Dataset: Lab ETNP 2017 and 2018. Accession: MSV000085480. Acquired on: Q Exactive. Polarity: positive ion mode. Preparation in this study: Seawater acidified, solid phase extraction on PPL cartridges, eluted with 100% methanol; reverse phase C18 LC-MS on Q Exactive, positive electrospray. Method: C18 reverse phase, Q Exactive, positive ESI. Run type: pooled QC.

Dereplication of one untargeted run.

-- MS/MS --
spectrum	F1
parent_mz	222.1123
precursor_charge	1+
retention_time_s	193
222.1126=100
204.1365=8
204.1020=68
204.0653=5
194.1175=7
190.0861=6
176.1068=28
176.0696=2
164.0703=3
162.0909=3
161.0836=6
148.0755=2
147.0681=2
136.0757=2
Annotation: C12H16NO3+; most likely C12H15NO3 as [M+H]+. No structure assigned.
Annotated peaks: 222.1126: C12H16NO3+ (precursor); 204.1020: C12H14NO2+ (H2O lost); 194.1175: C11H16NO2+ (CO lost); 190.0861: C11H12NO2+ (CH4O lost); 176.1068: C11H14NO+ (CH2O2 lost); 162.0909: C10H12NO+ (C2H4O2 lost)

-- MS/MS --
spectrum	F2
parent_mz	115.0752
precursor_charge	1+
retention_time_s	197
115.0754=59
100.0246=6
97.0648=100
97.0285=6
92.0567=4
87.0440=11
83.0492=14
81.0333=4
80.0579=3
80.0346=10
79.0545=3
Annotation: C6H11O2+; most likely C6H10O2 as [M+H]+. No structure assigned.
Annotated peaks: 115.0754: C6H11O2+ (precursor); 97.0648: C6H9O+ (H2O lost); 87.0440: C4H7O2+ (C2H4 lost); 83.0492: C5H7O+ (CH4O lost); 81.0333: C5H5O+ (CH6O lost)
Chance of each structure for C6H10O2 [M+H]+: 3-hexenoic acid, CCC=CCC(=O)O, p=0.19; 5-Hexanolide, CC1CCCC(=O)O1, p=0.06; Hexane-2,5-dione, CC(=O)CCC(C)=O, p=0.06; 4-Methyl-2-pentenoic acid, CC(C)C=CC(=O)O, p=0.05; Cyclopentanecarboxylic acid, O=C(O)C1CCCC1, p=0.04; other, p=0.60

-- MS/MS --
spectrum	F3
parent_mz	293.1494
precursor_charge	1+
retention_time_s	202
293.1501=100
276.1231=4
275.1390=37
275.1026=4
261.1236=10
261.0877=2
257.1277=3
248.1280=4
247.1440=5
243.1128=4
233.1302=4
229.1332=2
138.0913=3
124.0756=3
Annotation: The ion is C15H21N2O4+.
Annotated peaks: 293.1501: C15H21N2O4+ (precursor); 276.1231: C15H18NO4+ (NH3 lost); 275.1390: C15H19N2O3+ (H2O lost); 261.1236: C14H17N2O3+ (CH4O lost); 257.1277: C15H17N2O2+ (2 H2O lost); 248.1280: C14H18NO3+ (CH3NO lost); 247.1440: C14H19N2O2+ (CH2O2 lost); 243.1128: C14H15N2O2+ (CH6O2 lost); 229.1332: C14H17N2O+ (CH2O2 + H2O lost); 138.0913: C8H12NO+ (C7H9NO3 lost); 124.0756: C7H10NO+ (C8H11NO3 lost)

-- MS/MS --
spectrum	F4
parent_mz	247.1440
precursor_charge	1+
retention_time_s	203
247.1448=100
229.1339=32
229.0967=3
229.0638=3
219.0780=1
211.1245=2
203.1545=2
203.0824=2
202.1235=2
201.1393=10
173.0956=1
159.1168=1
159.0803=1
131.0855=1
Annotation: The ion is C14H19N2O2+.
Annotated peaks: 247.1448: C14H19N2O2+ (precursor); 229.1339: C14H17N2O+ (H2O lost); 203.1545: C13H19N2+ (CO2 lost); 203.0824: C11H11N2O2+ (C3H8 lost); 202.1235: C13H16NO+ (CH3NO lost); 201.1393: C13H17N2+ (CH2O2 lost); 173.0956: C12H13O+ (C2H6N2O lost); 159.0803: C11H11O+ (C3H8N2O lost); 131.0855: C10H11+ (C4H8N2O2 lost)

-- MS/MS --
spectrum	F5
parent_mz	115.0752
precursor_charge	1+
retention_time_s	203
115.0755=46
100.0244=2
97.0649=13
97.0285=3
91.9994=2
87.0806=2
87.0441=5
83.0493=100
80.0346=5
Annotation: C6H11O2+; most likely C6H10O2 as [M+H]+. No structure assigned.
Annotated peaks: 115.0755: C6H11O2+ (precursor); 97.0649: C6H9O+ (H2O lost); 87.0441: C4H7O2+ (C2H4 lost); 83.0493: C5H7O+ (CH4O lost)

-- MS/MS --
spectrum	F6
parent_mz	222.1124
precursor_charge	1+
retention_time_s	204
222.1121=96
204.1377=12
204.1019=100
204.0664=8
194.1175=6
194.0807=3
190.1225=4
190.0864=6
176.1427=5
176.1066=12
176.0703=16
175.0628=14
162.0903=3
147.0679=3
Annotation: C12H16NO3+; most likely C12H15NO3 as [M+H]+. No structure assigned.
Annotated peaks: 222.1121: C12H16NO3+ (precursor); 204.1019: C12H14NO2+ (H2O lost); 194.1175: C11H16NO2+ (CO lost); 190.0864: C11H12NO2+ (CH4O lost); 176.1066: C11H14NO+ (CH2O2 lost); 176.0703: C10H10NO2+ (C2H6O lost); 175.0628: C10H9NO2+•

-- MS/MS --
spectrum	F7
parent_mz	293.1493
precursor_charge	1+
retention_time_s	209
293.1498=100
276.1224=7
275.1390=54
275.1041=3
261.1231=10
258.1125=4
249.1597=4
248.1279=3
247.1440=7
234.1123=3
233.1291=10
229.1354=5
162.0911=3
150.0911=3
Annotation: The ion is C15H21N2O4+.
Annotated peaks: 293.1498: C15H21N2O4+ (precursor); 276.1224: C15H18NO4+ (NH3 lost); 275.1390: C15H19N2O3+ (H2O lost); 261.1231: C14H17N2O3+ (CH4O lost); 258.1125: C15H16NO3+ (H2O + NH3 lost); 249.1597: C14H21N2O2+ (CO2 lost); 248.1279: C14H18NO3+ (CH3NO lost); 247.1440: C14H19N2O2+ (CH2O2 lost); 234.1123: C13H16NO3+ (C2H5NO lost); 233.1291: C13H17N2O2+ (C2H4O2 lost); 162.0911: C10H12NO+ (C5H9NO3 lost); 150.0911: C9H12NO+ (C6H9NO3 lost)

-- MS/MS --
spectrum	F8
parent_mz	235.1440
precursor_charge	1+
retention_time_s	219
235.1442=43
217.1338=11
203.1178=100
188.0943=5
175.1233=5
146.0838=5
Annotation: C13H19N2O2+; most likely C13H18N2O2 as [M+H]+. No structure assigned.
Annotated peaks: 235.1442: C13H19N2O2+ (precursor); 217.1338: C13H17N2O+ (H2O lost); 203.1178: C12H15N2O+ (CH4O lost); 175.1233: C11H15N2+ (C2H4O2 lost)

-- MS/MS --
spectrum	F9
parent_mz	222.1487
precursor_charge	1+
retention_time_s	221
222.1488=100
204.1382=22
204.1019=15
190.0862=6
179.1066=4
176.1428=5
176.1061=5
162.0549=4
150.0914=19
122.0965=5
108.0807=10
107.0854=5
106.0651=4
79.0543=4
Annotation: The ion is C13H20NO2+.
Annotated peaks: 222.1488: C13H20NO2+ (precursor); 204.1382: C13H18NO+ (H2O lost); 179.1066: C11H15O2+ (C2H5N lost); 176.1428: C12H18N+ (CH2O2 lost); 176.1061: C11H14NO+ (C2H6O lost); 150.0914: C9H12NO+ (C4H8O lost); 122.0965: C8H12N+ (C5H8O2 lost); 108.0807: C7H10N+ (C6H10O2 lost); 107.0854: C8H11+ (C5H9NO2 lost); 106.0651: C7H8N+ (C6H12O2 lost); 79.0543: C6H7+ (C7H13NO2 lost)

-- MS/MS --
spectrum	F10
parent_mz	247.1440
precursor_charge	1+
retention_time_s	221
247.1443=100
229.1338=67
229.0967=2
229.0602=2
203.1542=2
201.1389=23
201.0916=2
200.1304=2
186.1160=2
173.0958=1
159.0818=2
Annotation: The ion is C14H19N2O2+.
Annotated peaks: 247.1443: C14H19N2O2+ (precursor); 229.1338: C14H17N2O+ (H2O lost); 201.1389: C13H17N2+ (CH2O2 lost)

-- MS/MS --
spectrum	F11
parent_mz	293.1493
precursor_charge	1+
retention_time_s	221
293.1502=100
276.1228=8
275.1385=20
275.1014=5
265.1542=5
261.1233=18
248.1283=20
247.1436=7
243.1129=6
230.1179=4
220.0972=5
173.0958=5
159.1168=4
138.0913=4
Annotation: C15H21N2O4+; most likely C15H20N2O4 as [M+H]+. No structure assigned.
Annotated peaks: 293.1502: C15H21N2O4+ (precursor); 276.1228: C15H18NO4+ (NH3 lost); 275.1385: C15H19N2O3+ (H2O lost); 265.1542: C14H21N2O3+ (CO lost); 261.1233: C14H17N2O3+ (CH4O lost); 248.1283: C14H18NO3+ (CH3NO lost); 247.1436: C14H19N2O2+ (CH2O2 lost); 243.1129: C14H15N2O2+ (CH6O2 lost); 230.1179: C14H16NO2+ (CH5NO2 lost); 220.0972: C12H14NO3+ (C3H7NO lost); 173.0958: C12H13O+ (C3H8N2O3 lost); 159.1168: C12H15+ (C3H6N2O4 lost); 138.0913: C8H12NO+ (C7H9NO3 lost)
Chance of each structure for C15H20N2O4 [M+H]+: Bripiodionen, CC(C)C1OC(=C2C(=O)C(CC(N)=O)N=C2O)C=CC1C, p=0.06; Epiderstatin, CC1CC(C)C(O)=NC1=CC(=O)CC1CC(=O)N=C(O)C1, p=0.05; other, p=0.89

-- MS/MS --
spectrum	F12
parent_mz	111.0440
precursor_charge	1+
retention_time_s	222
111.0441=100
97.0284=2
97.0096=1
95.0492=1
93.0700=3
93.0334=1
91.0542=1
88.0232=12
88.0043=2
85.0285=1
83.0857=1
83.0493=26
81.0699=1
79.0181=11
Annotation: The ion is C6H7O2+.
Annotated peaks: 111.0441: C6H7O2+ (precursor); 97.0284: C5H5O2+ (CH2 lost); 93.0334: C6H5O+ (H2O lost); 83.0493: C5H7O+ (CO lost); 79.0181: C5H3O+ (CH4O lost)
Chance of each structure for C6H6O2 [M+H]+: methyl pent-4-en-2-ynoate, C=CC#CC(=O)OC, p=0.22; 5-methoxypent-4-en-2-ynal, COC=CC#CC=O, p=0.03; other, p=0.75

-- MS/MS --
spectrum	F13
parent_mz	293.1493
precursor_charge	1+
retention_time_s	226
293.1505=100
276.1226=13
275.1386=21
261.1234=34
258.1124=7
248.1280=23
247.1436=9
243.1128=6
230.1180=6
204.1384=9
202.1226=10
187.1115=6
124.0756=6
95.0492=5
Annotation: C15H21N2O4+; most likely C15H20N2O4 as [M+H]+. No structure assigned.
Annotated peaks: 293.1505: C15H21N2O4+ (precursor); 276.1226: C15H18NO4+ (NH3 lost); 275.1386: C15H19N2O3+ (H2O lost); 261.1234: C14H17N2O3+ (CH4O lost); 258.1124: C15H16NO3+ (H2O + NH3 lost); 248.1280: C14H18NO3+ (CH3NO lost); 247.1436: C14H19N2O2+ (CH2O2 lost); 243.1128: C14H15N2O2+ (CH6O2 lost); 230.1180: C14H16NO2+ (CH5NO2 lost); 204.1384: C13H18NO+ (C2H3NO3 lost); 202.1226: C13H16NO+ (C2H5NO3 lost); 187.1115: C13H15O+ (C2H6N2O3 lost); 124.0756: C7H10NO+ (C8H11NO3 lost); 95.0492: C6H7O+ (C9H14N2O3 lost)
Chance of each structure for C15H20N2O4 [M+H]+: Bripiodionen, CC(C)C1OC(=C2C(=O)C(CC(N)=O)N=C2O)C=CC1C, p=0.06; Epiderstatin, CC1CC(C)C(O)=NC1=CC(=O)CC1CC(=O)N=C(O)C1, p=0.05; other, p=0.89

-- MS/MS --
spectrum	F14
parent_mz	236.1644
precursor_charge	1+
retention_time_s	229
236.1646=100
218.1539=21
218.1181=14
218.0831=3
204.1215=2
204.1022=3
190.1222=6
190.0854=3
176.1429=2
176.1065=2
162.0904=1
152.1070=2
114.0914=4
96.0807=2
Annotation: The ion is C14H22NO2+.
Annotated peaks: 236.1646: C14H22NO2+ (precursor); 218.1539: C14H20NO+ (H2O lost); 190.1222: C12H16NO+ (C2H6O lost); 176.1429: C12H18N+ (C2H4O2 lost); 176.1065: C11H14NO+ (C3H8O lost); 162.0904: C10H12NO+ (C4H10O lost); 152.1070: C9H14NO+ (C5H8O lost); 114.0914: C6H12NO+ (C8H10O lost); 96.0807: C6H10N+ (C8H12O2 lost)

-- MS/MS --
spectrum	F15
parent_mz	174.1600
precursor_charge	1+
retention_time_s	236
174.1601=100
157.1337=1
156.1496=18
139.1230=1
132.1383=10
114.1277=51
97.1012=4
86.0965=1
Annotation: C8H20N3O+; most likely C8H19N3O as [M+H]+. No structure assigned.
Annotated peaks: 174.1601: C8H20N3O+ (precursor); 156.1496: C8H18N3+ (H2O lost); 132.1383: C7H18NO+ (CH2N2 lost); 114.1277: C7H16N+ (CH4N2O lost); 97.1012: C7H13+ (CH7N3O lost)
Chance of each structure for C8H19N3O [M+H]+: 2-(6-hydroxyheptyl)guanidine, CC(O)CCCCCN=C(N)N, p=0.09; 2-(3-hydroxyheptyl)guanidine, CCCCC(O)CCN=C(N)N, p=0.08; other, p=0.83

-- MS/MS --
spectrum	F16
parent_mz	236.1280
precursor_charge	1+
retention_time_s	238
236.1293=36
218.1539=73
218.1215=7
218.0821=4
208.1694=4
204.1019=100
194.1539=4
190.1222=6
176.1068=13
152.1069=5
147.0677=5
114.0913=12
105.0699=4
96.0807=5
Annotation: The ion is C13H18NO3+.
Annotated peaks: 236.1293: C13H18NO3+ (precursor); 204.1019: C12H14NO2+ (CH4O lost); 190.1222: C12H16NO+ (CH2O2 lost); 176.1068: C11H14NO+ (C2H4O2 lost); 152.1069: C9H14NO+ (C4H4O2 lost); 114.0913: C6H12NO+ (C7H6O2 lost); 96.0807: C6H10N+ (C7H8O3 lost)

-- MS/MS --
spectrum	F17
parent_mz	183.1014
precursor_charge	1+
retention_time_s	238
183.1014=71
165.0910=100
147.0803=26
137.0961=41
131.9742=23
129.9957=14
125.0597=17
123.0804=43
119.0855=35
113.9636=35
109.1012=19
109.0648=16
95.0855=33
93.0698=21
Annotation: The ion is C10H15O3+.
Annotated peaks: 183.1014: C10H15O3+ (precursor); 165.0910: C10H13O2+ (H2O lost); 147.0803: C10H11O+ (2 H2O lost); 137.0961: C9H13O+ (CH2O2 lost); 125.0597: C7H9O2+ (C3H6O lost); 123.0804: C8H11O+ (C2H4O2 lost); 119.0855: C9H11+ (CH2O2 + H2O lost); 109.1012: C8H13+ (C2H2O3 lost); 109.0648: C7H9O+ (C3H6O2 lost); 95.0855: C7H11+ (C3H4O3 lost); 93.0698: C7H9+ (C3H6O3 lost)

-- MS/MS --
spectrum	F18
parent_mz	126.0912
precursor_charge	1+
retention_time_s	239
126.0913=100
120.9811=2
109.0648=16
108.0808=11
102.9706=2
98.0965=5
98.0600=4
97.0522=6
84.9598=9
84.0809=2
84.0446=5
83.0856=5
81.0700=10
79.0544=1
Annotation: The ion is C7H12NO+.
Annotated peaks: 126.0913: C7H12NO+ (precursor); 109.0648: C7H9O+ (NH3 lost); 108.0808: C7H10N+ (H2O lost); 98.0965: C6H12N+ (CO lost); 98.0600: C5H8NO+ (C2H4 lost); 84.0809: C5H10N+ (C2H2O lost); 84.0446: C4H6NO+ (C3H6 lost); 83.0856: C6H11+ (HNCO lost); 81.0700: C6H9+ (CH3NO lost); 79.0544: C6H7+ (CH5NO lost)

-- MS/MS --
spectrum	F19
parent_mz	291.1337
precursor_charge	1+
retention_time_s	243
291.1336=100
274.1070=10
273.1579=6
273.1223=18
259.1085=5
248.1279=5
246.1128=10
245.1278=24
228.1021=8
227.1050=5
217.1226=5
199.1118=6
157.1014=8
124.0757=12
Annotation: The ion is C15H19N2O4+.
Annotated peaks: 291.1336: C15H19N2O4+ (precursor); 274.1070: C15H16NO4+ (NH3 lost); 259.1085: C14H15N2O3+ (CH4O lost); 248.1279: C14H18NO3+ (HNCO lost); 246.1128: C14H16NO3+ (CH3NO lost); 245.1278: C14H17N2O2+ (CH2O2 lost); 228.1021: C14H14NO2+ (CH5NO2 lost); 217.1226: C14H17O2+ (CH2N2O2 lost); 199.1118: C14H15O+ (CH4N2O3 lost); 157.1014: C12H13+ (C3H6N2O4 lost); 124.0757: C7H10NO+ (C8H9NO3 lost)

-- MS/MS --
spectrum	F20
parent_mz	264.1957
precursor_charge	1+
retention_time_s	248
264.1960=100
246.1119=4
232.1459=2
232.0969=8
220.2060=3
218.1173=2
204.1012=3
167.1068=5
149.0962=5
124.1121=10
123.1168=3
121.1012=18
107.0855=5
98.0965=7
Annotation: The ion is C16H26NO2+.
Annotated peaks: 264.1960: C16H26NO2+ (precursor); 232.1459: C15H20O2+•; 220.2060: C15H26N+ (CO2 lost); 167.1068: C10H15O2+ (C6H11N lost); 149.0962: C10H13O+ (C6H13NO lost); 124.1121: C8H14N+ (C8H12O2 lost); 123.1168: C9H15+ (C7H11NO2 lost); 121.1012: C9H13+ (C7H13NO2 lost); 107.0855: C8H11+ (C8H15NO2 lost); 98.0965: C6H12N+ (C10H14O2 lost)
